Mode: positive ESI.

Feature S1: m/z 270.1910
270.1917 [1000] "precursor" / 211.1436 [883] "C11H19N2O2+ (loss of CH5N3)" / 183.1487 [243] "C10H19N2O+ (loss of C2H5N3O)" / 175.0961 [206] / 253.1652 [151] "C12H21N4O2+ (loss of NH3)" / 87.0439 [80] "C4H7O2+" / 98.0598 [64] "C5H8NO+" / 252.1333 [61] / 157.0969 [48] "C7H13N2O2+" / 151.0962 [48] / 86.0599 [39] "C4H8NO+" / 86.0962 [39] "C5H12N+" / 182.1647 [32] / 112.0754 [31]
Result: C12H24N5O2+; most likely C12H23N5O2 as [M+H]+. No structure assigned. Likely class: Carboxylic acids and derivatives. Estimated probability 0.96. Retention 40 s.
Ranked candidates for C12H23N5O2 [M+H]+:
- cyclo(L-Leu-Arg), CC(C)CC1NC(=O)C(CCCNC(=N)N)NC1=O (42%)
- CCC(C)C1NC(=O)C(CCCNC(=N)N)NC1=O (in silico) (8%)
- other (50%)

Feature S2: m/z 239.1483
89.0595 [1000] "C4H9O2+" / 133.0855 [429] "C6H13O3+" / 239.1504 [120] "precursor" / 177.1119 [41] "C8H17O4+ (loss of C2H6O2)" / 151.0961 [36] / 107.0700 [32] / 195.1224 [28] / 221.0916 [24]
Result: Composition C10H23O6+; not identified further. Estimated probability 1.00. Retention 42 s.

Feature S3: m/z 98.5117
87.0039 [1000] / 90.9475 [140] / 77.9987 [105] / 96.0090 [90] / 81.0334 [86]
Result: Unknown. Retention 44 s.

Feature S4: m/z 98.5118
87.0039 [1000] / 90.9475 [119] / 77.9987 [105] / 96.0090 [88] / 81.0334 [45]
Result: No annotation. Retention 51 s.

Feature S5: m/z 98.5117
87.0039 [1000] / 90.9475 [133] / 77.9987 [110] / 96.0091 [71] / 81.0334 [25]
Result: No annotation. Retention 58 s.

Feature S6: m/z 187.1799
187.1800 [1000] "precursor" / 142.1586 [124] "C9H20N+ (loss of CH3NO)" / 83.0854 [113] "C6H11+" / 170.1535 [108] "C10H20NO+ (loss of NH3)" / 114.0911 [101] "C6H12NO+ (loss of C4H11N)" / 125.1321 [86] "C9H17+ (loss of CH6N2O)" / 100.0754 [34] "C5H10NO+ (loss of C5H13N)" / 159.1853 [27] "C9H23N2+ (loss of CO)" / 88.0214 [17] / 86.0599 [9] "C4H8NO+" / 130.0857 [8] / 163.9396 [7] / 113.0594 [7] / 97.0645 [6] "C6H9O+ (loss of C4H14N2)"
Result: Composition C10H23N2O+; not identified further. Estimated probability 1.00. Retention 65 s.

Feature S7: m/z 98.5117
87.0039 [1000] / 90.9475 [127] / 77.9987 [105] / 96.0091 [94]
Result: Unassigned. Retention 80 s.

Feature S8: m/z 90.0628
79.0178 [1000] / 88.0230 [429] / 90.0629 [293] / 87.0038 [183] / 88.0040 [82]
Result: Unknown. Retention 80 s.

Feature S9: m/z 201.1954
201.1955 [1000] "precursor" / 142.1586 [153] "C9H20N+ (loss of C2H5NO)" / 184.1691 [146] "C11H22NO+ (loss of NH3)" / 128.1066 [124] "C7H14NO+ (loss of C4H11N)" / 86.0599 [65] "C4H8NO+" / 83.0855 [45] "C6H11+" / 114.0911 [31] "C6H12NO+ (loss of C5H13N)" / 125.1319 [22] "C9H17+ (loss of C2H8N2O)" / 86.0963 [18] "C5H12N+" / 155.9743 [13] / 109.1009 [12] "C8H13+ (loss of C3H12N2O)" / 137.0954 [12] / 177.9559 [10] / 131.9737 [10]
Result: C11H25N2O+; most likely C11H24N2O as [M+H]+. No structure assigned. Estimated probability 0.92. Retention 81 s.

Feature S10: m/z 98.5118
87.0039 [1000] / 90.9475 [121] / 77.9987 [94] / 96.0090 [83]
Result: No annotation. Retention 86 s.

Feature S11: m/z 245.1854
227.1749 [1000] "C12H23N2O2+ (loss of H2O)" / 86.0963 [691] "C5H12N+" / 245.1851 [365] "precursor" / 142.1587 [204] "C9H20N+" / 140.1429 [186] "C9H18N+" / 123.1166 [97] "C9H15+" / 159.1852 [86] "C9H23N2+ (loss of C3H2O3)" / 83.0854 [81] "C6H11+" / 142.0859 [74] "C7H12NO2+" / 125.1322 [71] "C9H17+" / 86.0235 [69] "C3H4NO2+" / 210.1480 [59] "C12H20NO2+ (loss of H2O + NH3)" / 228.1591 [53] "C12H22NO3+ (loss of NH3)" / 184.1328 [51] "C10H18NO2+ (loss of C2H7NO)"
Result: Composition C12H25N2O3+; not identified further. Estimated probability 0.98. Retention 90 s.

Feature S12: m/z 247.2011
247.2009 [1000] "precursor" / 168.1378 [268] "C10H18NO+ (loss of C2H9NO2)" / 185.1643 [224] "C10H21N2O+ (loss of C2H6O2)" / 118.0495 [220] "C4H8NO3+" / 142.1586 [137] "C9H20N+" / 159.1852 [105] "C9H23N2+ (loss of C3H4O3)" / 112.0753 [44] "C6H10NO+" / 230.1744 [30] "C12H24NO3+ (loss of NH3)" / 132.0651 [22] "C5H10NO3+" / 83.0854 [21] "C6H11+" / 229.1906 [19] "C12H25N2O2+ (loss of H2O)" / 112.1118 [17] "C7H14N+" / 151.1113 [16] "C10H15O+ (loss of C2H12N2O2)" / 126.0909 [16] "C7H12NO+"
Result: C12H27N2O3+; most likely C12H26N2O3 as [M+H]+. No structure assigned. Estimated probability 0.86. Retention 101 s.
Ranked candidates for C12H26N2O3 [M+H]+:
- NCCCCCCCCCNC(=O)OCCO (in silico) (13%)
- other (87%)

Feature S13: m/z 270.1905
103.0752 [1000] "C5H11O2+" / 253.1640 [710] "C11H25O6+ (loss of NH3)" / 89.0596 [645] "C4H9O2+" / 133.0856 [448] "C6H13O3+" / 147.1013 [289] "C7H15O3+" / 177.1119 [85] "C8H17O4+ (loss of C3H11NO2)" / 86.0963 [43] / 209.1385 [36] / 211.1801 [30] / 165.1119 [30] / 140.0705 [29] / 86.0601 [22] / 139.0864 [22]
Result: C11H24O6, seen as [M+NH4]+; assigned to 2,5,8,11,14-Pentaoxahexadecan-16-ol, COCCOCCOCCOCCOCCO. Estimated probability 0.95. Retention 102 s.
Ranked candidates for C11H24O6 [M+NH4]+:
- 2,5,8,11,14-Pentaoxahexadecan-16-ol, COCCOCCOCCOCCOCCO (95%)
- other (5%)

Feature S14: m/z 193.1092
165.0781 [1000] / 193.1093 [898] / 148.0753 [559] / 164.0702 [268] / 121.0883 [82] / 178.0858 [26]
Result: No confident match or formula. Retention 103 s.

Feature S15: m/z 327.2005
89.0596 [1000] "C4H9O2+" / 133.0857 [601] "C6H13O3+" / 177.1119 [117] "C8H17O4+" / 140.0703 [92] / 327.2022 [81] "precursor" / 116.0704 [64] / 112.0754 [52] / 86.0964 [39] / 169.1332 [35] / 173.0917 [27] / 87.0441 [26] / 107.0702 [26] / 86.0599 [25] / 115.0863 [24]
Result: C14H30O8, seen as [M+H]+; assigned to heptaethylene glycol, OCCOCCOCCOCCOCCOCCOCCO. Estimated probability 0.92. Retention 103 s.
Ranked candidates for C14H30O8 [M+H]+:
- heptaethylene glycol, OCCOCCOCCOCCOCCOCCOCCO (92%)
- other (8%)

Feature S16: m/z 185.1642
185.1644 [1000] "precursor" / 168.1380 [530] "C10H18NO+ (loss of NH3)" / 86.0963 [178] "C5H12N+ (loss of C5H9NO)" / 116.1067 [172] "C6H14NO+ (loss of C4H7N)" / 112.1118 [154] "C7H14N+ (loss of C3H7NO)" / 112.0755 [124] "C6H10NO+ (loss of C4H11N)" / 140.1067 [101] "C8H14NO+ (loss of C2H7N)" / 126.1276 [83] "C8H16N+ (loss of C2H5NO)" / 139.0860 [77] / 98.0962 [75] "C6H12N+ (loss of C4H9NO)" / 83.0855 [68] "C6H11+" / 126.0911 [68] "C7H12NO+ (loss of C3H9N)" / 84.0807 [59] "C5H10N+" / 98.0598 [58] "C5H8NO+ (loss of C5H13N)"
Result: Composition C10H21N2O+; not identified further. Estimated probability 0.99. Retention 104 s.

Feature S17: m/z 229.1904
229.1906 [1000] "precursor" / 100.0391 [609] "C4H6NO2+" / 212.1640 [118] "C12H22NO2+ (loss of NH3)" / 88.0391 [64] "C3H6NO2+" / 181.0969 [45] / 183.0902 [20] / 83.0855 [14]
Result: C12H25N2O2+; most likely C12H24N2O2 as [M+H]+. No structure assigned. Estimated probability 0.78. Retention 106 s.

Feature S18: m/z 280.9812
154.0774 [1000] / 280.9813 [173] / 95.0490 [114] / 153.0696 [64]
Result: Not annotated. Retention 107 s.

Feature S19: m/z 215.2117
215.2116 [1000] "precursor" / 142.1588 [332] "C9H20N+ (loss of C3H7NO)" / 198.1849 [123] "C12H24NO+ (loss of NH3)" / 86.0600 [66] "C4H8NO+" / 142.1224 [53] "C8H16NO+ (loss of C4H11N)" / 128.1067 [38] "C7H14NO+ (loss of C5H13N)" / 83.0855 [33] "C6H11+" / 100.0754 [29] "C5H10NO+" / 125.1324 [20] "C9H17+ (loss of C3H10N2O)" / 86.0964 [19] "C5H12N+" / 159.1852 [19] "C9H23N2+ (loss of C3H4O)" / 140.1431 [14] "C9H18N+ (loss of C3H9NO)" / 114.0548 [13] / 198.0576 [12]
Result: C12H27N2O+; most likely C12H26N2O as [M+H]+. No structure assigned. Estimated probability 0.92. Retention 108 s.
Ranked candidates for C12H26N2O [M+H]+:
- CCC(=O)NCCCCCCCCCN (in silico) (18%)
- other (82%)

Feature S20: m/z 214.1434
196.1327 [1000] "C11H18NO2+ (loss of H2O)" / 168.1380 [958] "C10H18NO+ (loss of CH2O2)" / 111.1166 [241] "C8H15+" / 214.1449 [120] "precursor" / 155.1063 [59] "C9H15O2+ (loss of C2H5NO)" / 109.1010 [46] "C8H13+" / 183.1013 [23]
Result: C11H20NO3+; most likely C11H19NO3 as [M+H]+. No structure assigned. Estimated probability 0.96. Retention 112 s.
Ranked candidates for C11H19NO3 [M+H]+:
- CNC(=O)C1CCC(C)(C(=O)O)C1(C)C (10%)
- CNC(=O)C1(C)CCC(C(=O)O)C1(C)C (4%)
- other (86%)

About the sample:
Organism or sample type: Homo sapiens
Acquired on: Q Exactive
Extract: methanol-water (1:1)
Method: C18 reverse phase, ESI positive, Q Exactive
Material: tooth powder
Clinical group: no disease reported
Title: phase2 1000 teeth
